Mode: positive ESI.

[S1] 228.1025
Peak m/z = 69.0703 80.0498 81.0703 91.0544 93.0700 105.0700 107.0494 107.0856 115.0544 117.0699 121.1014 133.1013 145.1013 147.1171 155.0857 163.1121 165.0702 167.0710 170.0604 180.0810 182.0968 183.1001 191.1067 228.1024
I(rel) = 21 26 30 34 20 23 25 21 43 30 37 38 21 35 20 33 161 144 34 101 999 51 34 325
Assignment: Likely formula C14H13NO2 ([M+H]+, ion C14H14NO2+). It comes off at 208 s.
Annotated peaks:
- 115.0544 = C9H7+ (C5H7NO2 lost)
- 165.0702 = C13H9+ (CH5NO2 lost)
- 180.0810 = C13H10N+ (CH4O2 lost)
- 182.0968 = C13H12N+ (CH2O2 lost)
- 228.1024 = C14H14NO2+ precursor

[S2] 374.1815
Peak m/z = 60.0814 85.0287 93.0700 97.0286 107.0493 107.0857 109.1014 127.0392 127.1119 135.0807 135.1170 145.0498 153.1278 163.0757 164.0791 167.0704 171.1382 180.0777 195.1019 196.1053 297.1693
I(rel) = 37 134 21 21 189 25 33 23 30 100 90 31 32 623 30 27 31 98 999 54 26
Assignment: Likely formula C17H24O8 ([M+NH4]+, ion C17H28NO8+). It comes off at 179 s.
Annotated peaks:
- 85.0287 = C4H5O2+
- 107.0493 = C7H7O+
- 135.0807 = C9H11O+
- 135.1170 = C10H15+
- 163.0757 = C10H11O2+
- 195.1019 = C11H15O3+ (C6H13NO5 lost)

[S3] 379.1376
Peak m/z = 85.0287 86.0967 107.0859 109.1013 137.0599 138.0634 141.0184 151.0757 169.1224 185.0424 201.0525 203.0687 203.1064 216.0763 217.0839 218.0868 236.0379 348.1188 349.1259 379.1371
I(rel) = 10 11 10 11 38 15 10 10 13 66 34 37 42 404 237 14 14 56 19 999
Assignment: Likely formula C17H24O8 ([M+Na]+, ion C17H24NaO8+). It comes off at 177 s.
Chance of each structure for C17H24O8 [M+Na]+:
- Acantrifoside E, CC=Cc1cc(OC)c(OC2OC(CO)C(O)C(O)C2O)c(OC)c1 44%
- not listed 56%
Annotated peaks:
- 137.0599 = C8H9O2+
- 185.0424 = C6H10NaO5+ (C11H14O3 lost)
- 201.0525 = C10H10NaO3+ (C7H14O5 lost)
- 203.0687 = C10H12NaO3+ (C7H12O5 lost)
- 203.1064 = C13H15O2+ (C4H9NaO6 lost)
- 216.0763 = C11H13NaO3+•
- 217.0839 = C11H14NaO3+ (C6H10O5 lost)
- 348.1188 = C16H21NaO7+•
- 349.1259 = C16H22NaO7+ (CH2O lost)
- 379.1371 = C17H24NaO8+ precursor

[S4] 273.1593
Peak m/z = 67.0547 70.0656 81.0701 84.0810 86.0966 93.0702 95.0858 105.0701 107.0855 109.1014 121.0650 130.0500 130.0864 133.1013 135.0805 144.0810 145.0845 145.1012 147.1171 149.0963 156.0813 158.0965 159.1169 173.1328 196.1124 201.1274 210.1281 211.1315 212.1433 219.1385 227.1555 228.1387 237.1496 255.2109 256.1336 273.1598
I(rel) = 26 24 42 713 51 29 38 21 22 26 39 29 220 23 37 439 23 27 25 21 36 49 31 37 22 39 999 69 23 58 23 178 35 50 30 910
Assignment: Likely formula C16H20N2O2 ([M+H]+, ion C16H21N2O2+). Likely class: Carboxylic acids and derivatives. It comes off at 190 s.
Annotated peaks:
- 81.0701 = C6H9+ (C10H12N2O2 lost)
- 84.0810 = C5H10N+ (C11H11NO2 lost)
- 86.0966 = C5H12N+ (C11H9NO2 lost)
- 130.0864 = C6H12NO2+ (C10H9N lost)
- 144.0810 = C10H10N+ (C6H11NO2 lost)
- 158.0965 = C11H12N+ (C5H9NO2 lost)
- 210.1281 = C15H16N+ (CH5NO2 lost)
- 219.1385 = C14H19O2+ (C2H2N2 lost)
- 228.1387 = C15H18NO+ (CH3NO lost)
- 273.1598 = C16H21N2O2+ precursor

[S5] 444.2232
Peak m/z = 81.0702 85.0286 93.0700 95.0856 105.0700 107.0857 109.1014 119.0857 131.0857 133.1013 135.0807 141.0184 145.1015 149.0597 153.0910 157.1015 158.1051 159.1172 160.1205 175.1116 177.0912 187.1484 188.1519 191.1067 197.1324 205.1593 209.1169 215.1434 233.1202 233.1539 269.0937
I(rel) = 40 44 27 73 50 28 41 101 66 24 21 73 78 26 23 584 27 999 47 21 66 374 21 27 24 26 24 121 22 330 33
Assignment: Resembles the [M+NH4]+ spectrum of sonchuside A (CC1=CCC(OC2OC(CO)C(O)C(O)C2O)C(C)=CC2OC(=O)C(C)C2CC1, m/z 430.2435); the precursor differs by +O -H2. That gives C21H30O9 ([M+NH4]+). Treat the relationship as a lead only. It comes off at 194 s.
Annotated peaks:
- 81.0702 = C6H9+
- 93.0700 = C7H9+
- 105.0700 = C8H9+
- 107.0857 = C8H11+
- 109.1014 = C8H13+
- 119.0857 = C9H11+
- 131.0857 = C10H11+
- 133.1013 = C10H13+
- 135.0807 = C9H11O+
- 145.1015 = C11H13+
- 149.0597 = C9H9O2+
- 157.1015 = C12H13+
- 159.1172 = C12H15+
- 175.1116 = C12H15O+
- 177.0912 = C11H13O2+
- 187.1484 = C14H19+
- 191.1067 = C12H15O2+
- 205.1593 = C14H21O+
- 215.1434 = C15H19O+
- 233.1539 = C15H21O2+

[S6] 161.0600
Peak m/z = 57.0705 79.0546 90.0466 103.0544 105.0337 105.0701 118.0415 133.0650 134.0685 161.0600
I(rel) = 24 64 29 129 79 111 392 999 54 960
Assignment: 4-Methoxycinnamic acid, C10H10O3, [M+H-H2O]+, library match (level 2). SMILES COc1ccc(C=CC(=O)O)cc1 Regioisomers cannot be ruled out by MS2. It comes off at 171 s.
Annotated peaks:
- 79.0546 = C6H7+ (C4H2O2 lost)
- 103.0544 = C8H7+ (C2H2O2 lost)
- 105.0701 = C8H9+ (C2O2 lost)
- 118.0415 = C8H6O+•
- 133.0650 = C9H9O+ (CO lost)
- 161.0600 = C10H9O2+ precursor

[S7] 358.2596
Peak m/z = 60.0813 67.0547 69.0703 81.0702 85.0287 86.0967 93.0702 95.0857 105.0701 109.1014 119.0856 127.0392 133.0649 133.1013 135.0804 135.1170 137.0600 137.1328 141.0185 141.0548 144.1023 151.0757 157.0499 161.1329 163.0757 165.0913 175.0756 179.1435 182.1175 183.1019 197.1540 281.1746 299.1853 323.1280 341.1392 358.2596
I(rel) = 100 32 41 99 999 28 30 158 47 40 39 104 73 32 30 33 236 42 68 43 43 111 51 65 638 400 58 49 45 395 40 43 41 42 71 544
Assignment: CAR 12:1;O, C19H35NO5, [M+H]+; acylcarnitine by its class-specific fragments. Only the carbons, unsaturation and extra oxygens of the chain are known. It comes off at 184 s.
Annotated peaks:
- 60.0813 = C3H10N+
- 69.0703 = C5H9+
- 81.0702 = C6H9+
- 85.0287 = C4H5O2+
- 95.0857 = C7H11+
- 105.0701 = C8H9+
- 127.0392 = C6H7O3+
- 133.0649 = C9H9O+
- 137.0600 = C8H9O2+
- 137.1328 = C10H17+
- 141.0185 = C6H5O4+
- 141.0548 = C7H9O3+
- 144.1023 = C7H14NO2+
- 151.0757 = C9H11O2+
- 157.0499 = C7H9O4+
- 161.1329 = C12H17+ (C7H19NO5 lost)
- 163.0757 = C10H11O2+ (C9H25NO3 lost)
- 165.0913 = C10H13O2+ (C9H23NO3 lost)
- 175.0756 = C11H11O2+ (C8H25NO3 lost)
- 179.1435 = C12H19O+ (C7H17NO4 lost)
- 182.1175 = C10H16NO2+ (C9H20O3 lost)
- 183.1019 = C10H15O3+ (C9H21NO2 lost)
- 197.1540 = C12H21O2+ (C7H15NO3 lost)
- 281.1746 = C16H25O4+ (C3H11NO lost)
- 299.1853 = C16H27O5+ (C3H9N lost)
- 358.2596 = C19H36NO5+ precursor

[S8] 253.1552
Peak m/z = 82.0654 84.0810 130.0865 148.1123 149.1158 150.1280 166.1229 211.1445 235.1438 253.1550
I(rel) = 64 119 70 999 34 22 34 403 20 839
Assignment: Best ion formula, uncertain: C13H21N2O3+. Likely class: Carboxylic acids and derivatives. It comes off at 181 s.
Annotated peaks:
- 82.0654 = C5H8N+ (C8H13NO3 lost)
- 84.0810 = C5H10N+ (C8H11NO3 lost)
- 130.0865 = C6H12NO2+ (C7H9NO lost)
- 148.1123 = C10H14N+ (C3H7NO3 lost)
- 211.1445 = C11H19N2O2+ (C2H2O lost)
- 253.1550 = C13H21N2O3+ precursor

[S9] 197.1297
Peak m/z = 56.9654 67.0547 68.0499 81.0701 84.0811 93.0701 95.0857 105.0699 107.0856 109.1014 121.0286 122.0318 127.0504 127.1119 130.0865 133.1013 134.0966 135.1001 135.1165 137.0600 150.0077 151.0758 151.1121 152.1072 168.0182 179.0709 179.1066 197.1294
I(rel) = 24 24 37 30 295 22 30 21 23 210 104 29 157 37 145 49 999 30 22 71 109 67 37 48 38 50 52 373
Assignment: Ion formula C10H17N2O2+; adduct and structure open. Possibly formed in the source. It comes off at 160 s.
Annotated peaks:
- 84.0811 = C5H10N+ (C5H7NO2 lost)
- 109.1014 = C8H13+ (C2H4N2O2 lost)
- 127.0504 = C5H7N2O2+ (C5H10 lost)
- 130.0865 = C6H12NO2+ (C4H5N lost)
- 134.0966 = C9H12N+ (CH5NO2 lost)
- 137.0600 = C8H9O2+ (C2H8N2 lost)
- 151.0758 = C9H11O2+ (CH6N2 lost)
- 152.1072 = C9H14NO+ (CH3NO lost)
- 197.1294 = C10H17N2O2+ precursor

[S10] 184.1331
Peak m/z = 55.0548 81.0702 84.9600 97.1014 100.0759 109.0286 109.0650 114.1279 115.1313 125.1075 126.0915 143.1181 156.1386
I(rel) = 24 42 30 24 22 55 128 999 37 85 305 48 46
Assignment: Ion formula C10H18NO2+; adduct and structure open. It comes off at 198 s.
Chance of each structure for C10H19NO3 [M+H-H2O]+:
- N-Acetylaminooctanoic acid, CCCCCCC(NC(C)=O)C(=O)O 29%
- not listed 71%
Annotated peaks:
- 81.0702 = C6H9+ (C4H9NO2 lost)
- 109.0650 = C7H9O+ (C3H9NO lost)
- 114.1279 = C7H16N+ (C3H2O2 lost)
- 126.0915 = C7H12NO+ (C3H6O lost)
- 156.1386 = C9H18NO+ (CO lost)

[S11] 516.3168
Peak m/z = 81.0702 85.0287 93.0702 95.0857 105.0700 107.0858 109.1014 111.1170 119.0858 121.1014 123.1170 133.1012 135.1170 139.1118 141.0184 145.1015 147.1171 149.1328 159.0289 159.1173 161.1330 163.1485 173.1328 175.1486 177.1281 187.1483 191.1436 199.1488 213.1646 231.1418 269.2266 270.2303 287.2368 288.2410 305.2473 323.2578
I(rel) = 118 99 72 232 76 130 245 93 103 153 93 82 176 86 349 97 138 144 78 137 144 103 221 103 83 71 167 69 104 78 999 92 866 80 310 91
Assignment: Likely formula C26H42O9 ([M+NH4]+, ion C26H46NO9+). It comes off at 213 s.
Annotated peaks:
- 81.0702 = C6H9+
- 85.0287 = C4H5O2+
- 93.0702 = C7H9+
- 95.0857 = C7H11+
- 105.0700 = C8H9+
- 107.0858 = C8H11+
- 109.1014 = C8H13+
- 111.1170 = C8H15+
- 119.0858 = C9H11+
- 121.1014 = C9H13+
- 123.1170 = C9H15+
- 133.1012 = C10H13+
- 135.1170 = C10H15+
- 139.1118 = C9H15O+
- 141.0184 = C6H5O4+
- 145.1015 = C11H13+
- 147.1171 = C11H15+
- 149.1328 = C11H17+
- 159.0289 = C6H7O5+
- 159.1173 = C12H15+
- 161.1330 = C12H17+
- 163.1485 = C12H19+
- 173.1328 = C13H17+
- 175.1486 = C13H19+
- 177.1281 = C12H17O+
- 187.1483 = C14H19+
- 191.1436 = C13H19O+
- 199.1488 = C15H19+
- 213.1646 = C16H21+
- 269.2266 = C20H29+
- 287.2368 = C20H31O+
- 305.2473 = C20H33O2+
- 323.2578 = C20H35O3+ (C6H11NO6 lost)

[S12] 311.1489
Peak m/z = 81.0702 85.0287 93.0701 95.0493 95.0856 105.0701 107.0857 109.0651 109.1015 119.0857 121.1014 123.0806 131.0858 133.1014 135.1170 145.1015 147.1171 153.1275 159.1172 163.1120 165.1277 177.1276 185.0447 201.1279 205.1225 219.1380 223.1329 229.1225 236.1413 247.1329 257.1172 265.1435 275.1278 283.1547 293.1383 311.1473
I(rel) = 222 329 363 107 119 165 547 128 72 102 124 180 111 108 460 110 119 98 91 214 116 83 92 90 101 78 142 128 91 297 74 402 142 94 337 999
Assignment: Ion formula C16H23O6+; adduct and structure open. It comes off at 163 s.
Chance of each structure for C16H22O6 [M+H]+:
- CC1=C(C(=O)O)OC2OC3(C)CCC4C(C)CCC1C24OO3 18%
- CC1CCC2C(C3CO3)C(=O)OC3OC4(C)CCC1C32OO4 9%
- not listed 73%
Annotated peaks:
- 81.0702 = C6H9+
- 85.0287 = C4H5O2+
- 93.0701 = C7H9+
- 95.0493 = C6H7O+
- 95.0856 = C7H11+
- 105.0701 = C8H9+
- 107.0857 = C8H11+
- 109.0651 = C7H9O+
- 109.1015 = C8H13+
- 119.0857 = C9H11+ (C7H12O6 lost)
- 121.1014 = C9H13+ (C7H10O6 lost)
- 123.0806 = C8H11O+ (C8H12O5 lost)
- 131.0858 = C10H11+ (C6H12O6 lost)
- 133.1014 = C10H13+ (C6H10O6 lost)
- 135.1170 = C10H15+ (C6H8O6 lost)
- 145.1015 = C11H13+ (C5H10O6 lost)
- 147.1171 = C11H15+ (C5H8O6 lost)
- 153.1275 = C10H17O+ (C6H6O5 lost)
- 159.1172 = C12H15+ (C4H8O6 lost)
- 163.1120 = C11H15O+ (C5H8O5 lost)
- 165.1277 = C11H17O+ (C5H6O5 lost)
- 177.1276 = C12H17O+ (C4H6O5 lost)
- 185.0447 = C8H9O5+ (C8H14O lost)
- 201.1279 = C14H17O+ (C2H6O5 lost)
- 205.1225 = C13H17O2+ (C3H6O4 lost)
- 219.1380 = C14H19O2+ (C2H4O4 lost)
- 223.1329 = C13H19O3+ (C3H4O3 lost)
- 229.1225 = C15H17O2+ (CH6O4 lost)
- 236.1413 = C14H20O3+•
- 247.1329 = C15H19O3+ (CH2O2 + H2O lost)
- 257.1172 = C16H17O3+ (3 H2O lost)
- 265.1435 = C15H21O4+ (CH2O2 lost)
- 275.1278 = C16H19O4+ (2 H2O lost)
- 283.1547 = C15H23O5+ (CO lost)
- 293.1383 = C16H21O5+ (H2O lost)
- 311.1473 = C16H23O6+ precursor

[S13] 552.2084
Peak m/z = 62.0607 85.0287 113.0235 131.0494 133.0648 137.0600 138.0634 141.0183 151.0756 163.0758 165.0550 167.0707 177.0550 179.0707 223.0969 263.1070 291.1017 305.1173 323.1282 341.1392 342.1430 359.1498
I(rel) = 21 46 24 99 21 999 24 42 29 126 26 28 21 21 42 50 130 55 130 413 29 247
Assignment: Likely formula C26H30O12 ([M+NH4]+, ion C26H34NO12+). It comes off at 174 s.
Annotated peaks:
- 85.0287 = C4H5O2+
- 131.0494 = C9H7O+
- 137.0600 = C8H9O2+
- 141.0183 = C6H5O4+
- 163.0758 = C10H11O2+
- 223.0969 = C12H15O4+
- 263.1070 = C18H15O2+
- 291.1017 = C19H15O3+
- 323.1282 = C20H19O4+
- 341.1392 = C20H21O5+
- 359.1498 = C20H23O6+ (C6H11NO6 lost)

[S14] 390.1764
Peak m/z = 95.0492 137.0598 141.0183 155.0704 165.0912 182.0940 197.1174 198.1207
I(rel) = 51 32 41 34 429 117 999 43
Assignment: Likely formula C17H24O9 ([M+NH4]+, ion C17H28NO9+). It comes off at 188 s.
Annotated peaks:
- 95.0492 = C6H7O+
- 141.0183 = C6H5O4+
- 165.0912 = C10H13O2+
- 182.0940 = C10H14O3+•
- 197.1174 = C11H17O3+ (C6H11NO6 lost)

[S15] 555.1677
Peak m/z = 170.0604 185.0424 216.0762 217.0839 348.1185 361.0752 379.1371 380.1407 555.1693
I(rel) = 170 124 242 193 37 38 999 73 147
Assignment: Likely formula C23H32O14 ([M+Na]+, ion C23H32NaO14+). Another ion of the same compound would help confirm this. It comes off at 160 s.
Annotated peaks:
- 185.0424 = C6H10NaO5+
- 216.0762 = C11H13NaO3+•
- 217.0839 = C11H14NaO3+
- 379.1371 = C17H24NaO8+ (C6H8O6 lost)
- 555.1693 = C23H32NaO14+ precursor

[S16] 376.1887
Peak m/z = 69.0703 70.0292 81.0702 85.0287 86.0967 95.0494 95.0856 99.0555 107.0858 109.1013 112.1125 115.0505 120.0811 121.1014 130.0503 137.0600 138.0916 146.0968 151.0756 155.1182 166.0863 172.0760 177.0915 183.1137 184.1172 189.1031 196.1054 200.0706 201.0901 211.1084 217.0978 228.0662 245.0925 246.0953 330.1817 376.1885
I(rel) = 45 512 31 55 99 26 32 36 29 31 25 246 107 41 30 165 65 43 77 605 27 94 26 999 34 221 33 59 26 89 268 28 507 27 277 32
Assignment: Ion formula C19H26N3O5+; adduct and structure open. It comes off at 174 s.
Annotated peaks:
- 69.0703 = C5H9+
- 70.0292 = C3H4NO+
- 85.0287 = C4H5O2+
- 86.0967 = C5H12N+
- 115.0505 = C4H7N2O2+
- 120.0811 = C8H10N+
- 121.1014 = C9H13+
- 137.0600 = C8H9O2+
- 138.0916 = C8H12NO+
- 146.0968 = C10H12N+
- 151.0756 = C9H11O2+
- 155.1182 = C8H15N2O+
- 172.0760 = C11H10NO+
- 183.1137 = C9H15N2O2+ (C10H11NO3 lost)
- 189.1031 = C11H13N2O+ (C8H13NO4 lost)
- 200.0706 = C12H10NO2+ (C7H16N2O3 lost)
- 211.1084 = C10H15N2O3+ (C9H11NO2 lost)
- 217.0978 = C12H13N2O2+ (C7H13NO3 lost)
- 245.0925 = C13H13N2O3+ (C6H13NO2 lost)
- 330.1817 = C18H24N3O3+ (CH2O2 lost)
- 376.1885 = C19H26N3O5+ precursor

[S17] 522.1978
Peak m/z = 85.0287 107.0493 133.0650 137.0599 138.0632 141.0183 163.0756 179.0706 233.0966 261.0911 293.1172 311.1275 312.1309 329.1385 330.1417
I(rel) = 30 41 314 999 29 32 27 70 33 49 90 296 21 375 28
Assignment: Likely formula C25H28O11 ([M+NH4]+, ion C25H32NO11+). It comes off at 175 s.
Annotated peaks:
- 107.0493 = C7H7O+
- 133.0650 = C9H9O+
- 137.0599 = C8H9O2+
- 179.0706 = C10H11O3+
- 261.0911 = C18H13O2+
- 293.1172 = C19H17O3+
- 311.1275 = C19H19O4+
- 329.1385 = C19H21O5+ (C6H11NO6 lost)

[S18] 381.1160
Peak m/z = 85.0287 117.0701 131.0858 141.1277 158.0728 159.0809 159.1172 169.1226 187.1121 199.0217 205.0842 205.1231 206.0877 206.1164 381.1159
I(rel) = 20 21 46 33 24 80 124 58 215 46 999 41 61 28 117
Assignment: Likely formula C16H22O9 ([M+Na]+, ion C16H22NaO9+). It comes off at 167 s.
Annotated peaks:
- 131.0858 = C10H11+
- 159.0809 = C11H11O+
- 159.1172 = C12H15+
- 169.1226 = C10H17O2+
- 187.1121 = C13H15O+ (C3H7NaO8 lost)
- 199.0217 = C6H8NaO6+ (C10H14O3 lost)
- 205.0842 = C10H14NaO3+ (C6H8O6 lost)
- 205.1231 = C13H17O2+ (C3H5NaO7 lost)
- 381.1159 = C16H22NaO9+ precursor

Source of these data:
Species: Homo sapiens
MS platform: Q Exactive
Study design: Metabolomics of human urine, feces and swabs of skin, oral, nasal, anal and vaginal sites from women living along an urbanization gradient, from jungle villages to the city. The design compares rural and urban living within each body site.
Method: C18 positive ESI, Q Exactive
Extract: methanol
Clinical group: healthy
Material: urine
Title: Amerindians UrbanizationGradient
